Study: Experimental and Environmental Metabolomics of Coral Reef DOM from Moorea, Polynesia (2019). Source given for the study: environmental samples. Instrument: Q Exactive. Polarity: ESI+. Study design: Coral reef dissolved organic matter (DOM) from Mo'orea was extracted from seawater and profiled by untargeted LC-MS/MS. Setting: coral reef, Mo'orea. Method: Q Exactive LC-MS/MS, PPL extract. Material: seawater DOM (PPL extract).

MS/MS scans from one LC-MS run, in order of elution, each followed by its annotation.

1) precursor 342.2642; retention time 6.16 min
342.264   100 <C19H36NO4+ (precursor)>, 123.117   23 <C9H15+>, 140.143   14 <C9H18N+>, 81.070   10 <C6H9+>, 307.154   7, 151.076   5 <C9H11O2+>, 84.081   5 <C5H10N+>, 174.185   5 <C10H24NO+>, 289.144   5, 307.191   4, 325.165   4, 289.180   3, 95.086   3 <C7H11+>, 109.065   3 <C7H9O+>, 123.081   3, 279.159   3, 99.044   2 <C5H7O2+>, 261.149   2, 169.086   2 <C9H13O3+>, 107.086   2 <C8H11+>, 95.049   2 <C6H7O+>, 247.169   2 <C16H23O2+>, 121.101   2, 247.134   2, 133.101   2 <C10H13+>, 93.070   2 <C7H9+>, 149.096   2 <C10H13O+>, 229.123   2
Assignment: Ion formula C19H36NO4+; adduct and structure open.

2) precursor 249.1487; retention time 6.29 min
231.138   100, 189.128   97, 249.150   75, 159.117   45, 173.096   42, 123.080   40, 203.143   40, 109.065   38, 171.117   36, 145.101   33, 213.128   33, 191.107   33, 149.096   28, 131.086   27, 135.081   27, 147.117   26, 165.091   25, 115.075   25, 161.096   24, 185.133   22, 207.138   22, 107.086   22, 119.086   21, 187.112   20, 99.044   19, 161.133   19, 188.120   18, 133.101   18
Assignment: No confident match or formula.

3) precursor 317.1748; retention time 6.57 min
317.175   100 <C19H25O4+ (precursor)>, 201.091   56 <C13H13O2+>, 257.154   35 <C17H21O2+>, 163.075   31 <C10H11O2+>, 133.101   26 <C10H13+>, 137.060   25 <C8H9O2+>, 191.107   23 <C12H15O2+>, 299.164   20 <C19H23O3+>, 275.164   19 <C17H23O3+>, 241.122   18 <C16H17O2+>, 93.070   17 <C7H9+>, 217.122   16 <C14H17O2+>, 85.065   14 <C5H9O+>, 131.049   14 <C9H7O+>, 175.112   13 <C12H15O+>, 189.091   13 <C12H13O2+>, 145.014   13, 119.086   12 <C9H11+>, 107.086   12 <C8H11+>, 159.117   11 <C12H15+>, 135.080   11 <C9H11O+>, 173.060   10 <C11H9O2+>, 105.070   10 <C8H9+>, 185.096   10 <C13H13O+>, 99.044   10 <C5H7O2+>, 95.086   10 <C7H11+>, 109.065   10 <C7H9O+>, 131.086   10 <C10H11+>
Assignment: Ion C19H25O4+, likely [M+H]+ of C19H24O4; structure open.

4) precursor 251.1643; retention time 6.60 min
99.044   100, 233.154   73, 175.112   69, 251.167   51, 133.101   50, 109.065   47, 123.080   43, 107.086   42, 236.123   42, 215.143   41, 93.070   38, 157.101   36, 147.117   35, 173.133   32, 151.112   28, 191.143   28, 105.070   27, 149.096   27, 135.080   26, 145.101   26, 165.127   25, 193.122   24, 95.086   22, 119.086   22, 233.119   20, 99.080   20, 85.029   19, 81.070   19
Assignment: No annotation.

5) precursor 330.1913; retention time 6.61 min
109.065   100 <C7H9O+>, 99.044   52 <C5H7O2+>, 149.096   27 <C10H13O+>, 169.086   23 <C9H13O3+>, 167.107   22 <C10H15O2+>, 151.075   17 <C9H11O2+>, 295.155   15 <C16H23O5+>, 107.086   14 <C8H11+>, 313.165   14 <C16H25O6+>, 295.191   13, 277.180   12, 123.080   11, 111.080   11 <C7H11O+>, 177.128   10 <C12H17O+>, 119.086   10 <C9H11+>, 95.049   10 <C6H7O+>, 121.101   10, 249.150   10 <C15H21O3+>, 235.133   9 <C14H19O3+>, 209.117   9 <C12H17O3+>, 127.075   9 <C7H11O2+>, 93.070   9 <C7H9+>, 133.101   9 <C10H13+>, 153.091   9 <C9H13O2+>, 95.086   9 <C7H11+>, 159.117   8 <C12H15+>, 277.144   8 <C16H21O4+>, 191.143   8 <C13H19O+>
Assignment: Ion C16H28NO6+, likely [M+NH4]+ of C16H24O6; structure open.

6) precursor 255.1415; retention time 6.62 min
93.070   100 <C7H9+>, 147.117   64 <C11H15+>, 103.021   60 <C4H7OS+>, 255.141   56 <C14H23O2S+ (precursor)>, 105.070   54 <C8H9+>, 119.086   53 <C9H11+>, 145.101   52 <C11H13+>, 161.133   52 <C12H17+>, 227.128   49, 135.117   49 <C10H15+>, 179.089   47 <C11H15S+>, 133.101   46 <C10H13+>, 107.086   45 <C8H11+>, 95.086   40 <C7H11+>, 137.096   33 <C9H13O+>, 159.117   32 <C12H15+>, 121.101   31, 187.148   30 <C14H19+>, 201.164   30, 81.070   28 <C6H9+>, 179.107   25 <C11H15O2+>, 175.148   23 <C13H19+>, 109.101   22 <C8H13+>, 109.065   21 <C7H9O+>, 131.086   19 <C10H11+>, 219.139   18 <C14H19O2+>, 123.080   17, 237.130   17 <C14H21OS+>
Assignment: Ion formula C14H23O2S+; adduct and structure open.

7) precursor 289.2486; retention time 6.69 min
116.107   100 <C6H14NO+>, 98.096   50 <C6H12N+>, 214.180   25 <C12H24NO2+>, 289.249   16 <C15H33N2O3+ (precursor)>, 130.159   3, 81.070   2, 156.138   1
Assignment: Ion C15H33N2O3+, likely [M+H]+ of C15H32N2O3; structure open.

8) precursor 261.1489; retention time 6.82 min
261.149   100 <C16H21O3+ (precursor)>, 201.128   40 <C14H17O+>, 243.138   38 <C16H19O2+>, 203.107   30 <C13H15O2+>, 145.101   25 <C11H13+>, 219.138   24 <C14H19O2+>, 161.096   23 <C11H13O+>, 173.060   23 <C11H9O2+>, 159.117   21 <C12H15+>, 95.049   20 <C6H7O+>, 123.080   19, 165.091   19 <C10H13O2+>, 133.101   19 <C10H13+>, 119.086   18 <C9H11+>, 121.101   18, 105.070   18 <C8H9+>, 149.096   18 <C10H13O+>, 216.196   18, 131.049   17 <C9H7O+>, 95.086   17 <C7H11+>, 109.065   16 <C7H9O+>, 225.128   16 <C16H17O+>, 205.086   15 <C12H13O3+>, 107.086   15 <C8H11+>, 173.133   15 <C13H17+>, 157.101   15 <C12H13+>, 173.096   14 <C12H13O+>, 175.112   14 <C12H15O+>
Assignment: Ion formula C16H21O3+; adduct and structure open.

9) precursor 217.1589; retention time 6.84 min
159.117   100 <C12H15+>, 217.159   59 <C15H21O+ (precursor)>, 164.152   52, 175.076   44, 182.162   25, 199.148   23 <C15H19+>, 157.101   23 <C12H13+>, 175.112   20 <C12H15O+>, 175.148   20 <C13H19+>, 147.081   18 <C10H11O+>, 133.065   18 <C9H9O+>, 119.086   17 <C9H11+>, 173.133   17 <C13H17+>, 171.117   16 <C13H15+>, 84.089   15, 81.070   14 <C6H9+>, 107.086   14 <C8H11+>, 133.101   14 <C10H13+>, 105.070   14 <C8H9+>, 83.086   13 <C6H11+>, 199.189   13, 145.101   13 <C11H13+>, 131.086   13 <C10H11+>, 98.105   13, 143.086   12 <C11H11+>, 108.089   11, 95.086   11 <C7H11+>, 97.101   10 <C7H13+>
Assignment: Ion formula C15H21O+; adduct and structure open.

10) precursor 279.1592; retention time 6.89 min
99.044   100 <C5H7O2+>, 119.086   71 <C9H11+>, 109.065   70 <C7H9O+>, 133.101   65 <C10H13+>, 261.149   61 <C16H21O3+>, 145.101   60 <C11H13+>, 219.138   56 <C14H19O2+>, 159.117   56 <C12H15+>, 93.070   53 <C7H9+>, 185.133   48 <C14H17+>, 105.070   47 <C8H9+>, 279.159   44 <C16H23O4+ (precursor)>, 107.086   41 <C8H11+>, 135.081   39 <C9H11O+>, 203.143   39 <C14H19O+>, 165.091   38 <C10H13O2+>, 161.133   38 <C12H17+>, 123.081   38, 177.128   37 <C12H17O+>, 95.086   36 <C7H11+>, 161.096   35 <C11H13O+>, 121.101   35, 173.133   34, 137.096   34 <C9H13O+>, 157.101   33 <C12H13+>, 109.101   31, 201.128   31 <C14H17O+>, 131.086   30 <C10H11+>
Assignment: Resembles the [M+H]+ spectrum of Rupestonic acid (C=C(C(=O)O)C1CCC(C)C2CC(=O)C(C)=C2C1, m/z 249.1485); the precursor differs by +CH2O. 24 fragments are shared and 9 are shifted. So [M+H]+ of C16H22O4. The link is tentative.

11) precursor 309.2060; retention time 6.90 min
105.070   100 <C8H9+>, 145.101   75 <C11H13+>, 121.101   67, 123.081   59, 99.044   56 <C5H7O2+>, 163.112   53 <C11H15O+>, 109.065   53 <C7H9O+>, 273.185   53 <C18H25O2+>, 107.086   52 <C8H11+>, 85.065   45 <C5H9O+>, 291.196   45 <C18H27O3+>, 149.096   43 <C10H13O+>, 173.133   40 <C13H17+>, 291.159   39, 133.101   38 <C10H13+>, 215.143   36 <C15H19O+>, 81.070   36 <C6H9+>, 93.070   36 <C7H9+>, 119.086   35 <C9H11+>, 159.117   34 <C12H15+>, 97.065   34 <C6H9O+>, 189.128   33 <C13H17O+>, 95.086   32 <C7H11+>, 233.154   31 <C15H21O2+>, 125.096   31 <C8H13O+>, 147.117   30 <C11H15+>, 175.112   29 <C12H15O+>, 191.143   28 <C13H19O+>
Assignment: Ion formula C18H29O4+; adduct and structure open.

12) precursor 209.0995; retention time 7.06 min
149.042   100 <C9H9S+>, 163.058   99 <C10H11S+>, 109.065   98 <C7H9O+>, 151.075   85, 209.100   81 <C12H17OS+ (precursor)>, 158.109   52 <C12H14+•>, 191.089   19 <C12H15S+>, 133.101   18 <C10H13+>, 107.086   16 <C8H11+>, 151.112   16 <C10H15O+>, 149.096   15 <C10H13O+>, 191.107   15, 121.101   15, 162.050   13 <C10H10S+•>, 173.133   12, 143.086   11 <C11H11+>, 191.143   11, 93.070   11 <C7H9+>, 97.065   10 <C6H9O+>, 149.133   10 <C11H17+>, 145.101   10 <C11H13+>, 163.112   9 <C11H15O+>, 109.101   9 <C8H13+>, 95.086   9 <C7H11+>, 105.070   8 <C8H9+>, 131.086   8 <C10H11+>, 99.044   8, 123.080   7
Assignment: Ion formula C12H17OS+; adduct and structure open.

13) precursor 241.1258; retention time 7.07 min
133.101   100 <C10H13+>, 121.101   71, 173.133   38 <C13H17+>, 241.126   26 <C13H21O2S+ (precursor)>, 149.096   19 <C10H13O+>, 131.086   18 <C10H11+>, 87.026   17 <C4H7S+>, 191.143   16 <C13H19O+>, 105.070   13 <C8H9+>, 107.086   13 <C8H11+>, 165.073   13 <C10H13S+>, 149.133   13 <C11H17+>, 93.070   11 <C7H9+>, 135.080   9 <C9H11O+>, 119.086   8 <C9H11+>, 145.101   8 <C11H13+>, 183.084   7 <C10H15OS+>, 147.117   7 <C11H15+>, 179.143   5 <C12H19O+>, 135.117   5 <C10H15+>, 123.080   5, 175.148   5 <C13H19+>, 91.054   4 <C7H7+>, 223.115   4 <C13H19OS+>, 137.132   4 <C10H17+>, 158.109   4, 163.112   4, 95.086   4
Assignment: Ion formula C13H21O2S+; adduct and structure open.

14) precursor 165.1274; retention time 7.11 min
107.086   100 <C8H11+>, 105.070   36 <C8H9+>, 147.117   34 <C11H15+>, 165.127   11 <C11H17O+ (precursor)>, 79.054   9 <C6H7+>, 119.086   7 <C9H11+>, 91.054   4 <C7H7+>, 95.086   3, 109.065   3, 123.080   3, 81.070   2, 121.101   2, 93.070   2, 123.117   1, 95.049   1
Assignment: Ion formula C11H17O+; adduct and structure open.

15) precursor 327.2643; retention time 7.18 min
154.123   100 <C9H16NO+>, 139.112   37 <C9H15O+>, 112.076   22 <C6H10NO+>, 214.180   21 <C12H24NO2+>, 155.107   15 <C9H15O2+>, 97.065   8 <C6H9O+>, 83.049   8 <C5H7O+>, 109.065   7 <C7H9O+>, 95.086   7 <C7H11+>, 327.263   6 <C18H35N2O3+ (precursor)>, 119.086   6 <C9H11+>, 137.096   6 <C9H13O+>, 99.044   5 <C5H7O2+>, 107.086   5 <C8H11+>, 93.070   5 <C7H9+>, 85.065   5 <C5H9O+>, 81.070   5 <C6H9+>, 121.101   5, 109.101   5 <C8H13+>, 133.101   4, 111.080   4, 95.049   3, 123.080   3, 193.122   3, 125.096   3, 127.075   3, 149.096   3, 175.112   3
Assignment: Ion formula C18H35N2O3+; adduct and structure open.

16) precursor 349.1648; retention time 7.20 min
119.049   100 <C8H7O+>, 95.049   26 <C6H7O+>, 113.060   14 <C6H9O2+>, 83.049   12 <C5H7O+>, 109.065   9 <C7H9O+>, 99.044   9 <C5H7O2+>, 331.191   8, 85.065   8 <C5H9O+>, 349.164   7 <C19H25O6+ (precursor)>, 93.070   7 <C7H9+>, 249.112   6 <C14H17O4+>, 95.086   6 <C7H11+>, 101.060   6 <C5H9O2+>, 123.080   6, 107.086   6 <C8H11+>, 135.080   6 <C9H11O+>, 313.181   6, 145.101   6 <C11H13+>, 97.065   5 <C6H9O+>, 191.070   5 <C11H11O3+>, 159.117   5 <C12H15+>, 165.091   5 <C10H13O2+>, 149.096   5 <C10H13O+>, 161.096   5 <C11H13O+>, 119.086   5 <C9H11+>, 121.101   5, 133.101   5 <C10H13+>, 183.102   4 <C10H15O3+>
Assignment: Ion formula C19H25O6+; adduct and structure open.

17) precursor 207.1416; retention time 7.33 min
77.006   100 <C2H5OS+>, 207.141   91 <C10H23O2S+ (precursor)>, 149.096   11, 189.127   10, 147.117   8, 161.098   6, 107.086   5 <C8H11+>, 131.086   4, 109.065   4, 121.101   4, 119.086   4, 105.070   3, 161.133   3, 165.127   3, 95.049   3, 147.081   3, 99.044   3, 133.101   2, 165.091   2, 123.080   2, 93.070   2, 171.117   2, 145.101   2, 91.054   2, 95.016   2, 95.085   1, 137.096   1, 81.070   1
Assignment: Ion formula C10H23O2S+; adduct and structure open. This ion alone may not settle the call.

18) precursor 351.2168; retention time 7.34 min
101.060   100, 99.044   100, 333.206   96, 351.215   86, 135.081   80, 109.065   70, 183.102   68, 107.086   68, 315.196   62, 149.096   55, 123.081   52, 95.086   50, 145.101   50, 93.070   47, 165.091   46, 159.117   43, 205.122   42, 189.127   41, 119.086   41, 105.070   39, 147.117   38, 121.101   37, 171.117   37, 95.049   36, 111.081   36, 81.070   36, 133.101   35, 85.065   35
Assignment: No confident match or formula.

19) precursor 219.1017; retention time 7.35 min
177.091   100 <C11H13O2+>, 191.107   34 <C12H15O2+>, 149.096   25 <C10H13O+>, 159.081   21 <C11H11O+>, 111.044   13, 176.083   12 <C11H12O2+•>, 131.086   10 <C10H11+>, 173.096   10 <C12H13O+>, 219.102   9 <C13H15O3+ (precursor)>, 121.065   9 <C8H9O+>, 135.080   7 <C9H11O+>, 133.065   7 <C9H9O+>, 109.065   6 <C7H9O+>, 159.117   5, 145.101   5 <C11H13+>, 201.091   5, 161.096   4 <C11H13O+>, 105.070   4 <C8H9+>, 163.112   3 <C11H15O+>, 161.060   3 <C10H9O2+>, 133.101   3 <C10H13+>, 121.101   3, 91.054   3 <C7H7+>, 119.086   3 <C9H11+>, 175.076   3 <C11H11O2+>, 95.049   3 <C6H7O+>, 107.086   2 <C8H11+>, 161.132   2
Assignment: Level 3: related to the [M+H-H2O]+ ion of 7,8-dihydroxy-3,5,7-trimethyl-8H-isochromen-6-one, CC1=CC2=C(C)C(=O)C(C)(O)C(O)C2=CO1, with +CH2 (+14.0157 Da). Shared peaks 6, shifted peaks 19. That gives C13H15O3+. The link is tentative.

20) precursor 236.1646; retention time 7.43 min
219.138   100 <C14H19O2+>, 159.117   50 <C12H15+>, 236.164   17 <C14H22NO2+ (precursor)>, 161.096   13 <C11H13O+>, 201.127   11 <C14H17O+>, 119.086   10 <C9H11+>, 183.117   6 <C14H15+>, 173.132   5 <C13H17+>, 157.101   4, 208.170   2, 133.101   2, 189.127   2, 163.112   2, 177.127   1, 177.091   1, 143.086   1, 145.101   1, 171.117   1
Assignment: Ion formula C14H22NO2+; adduct and structure open.
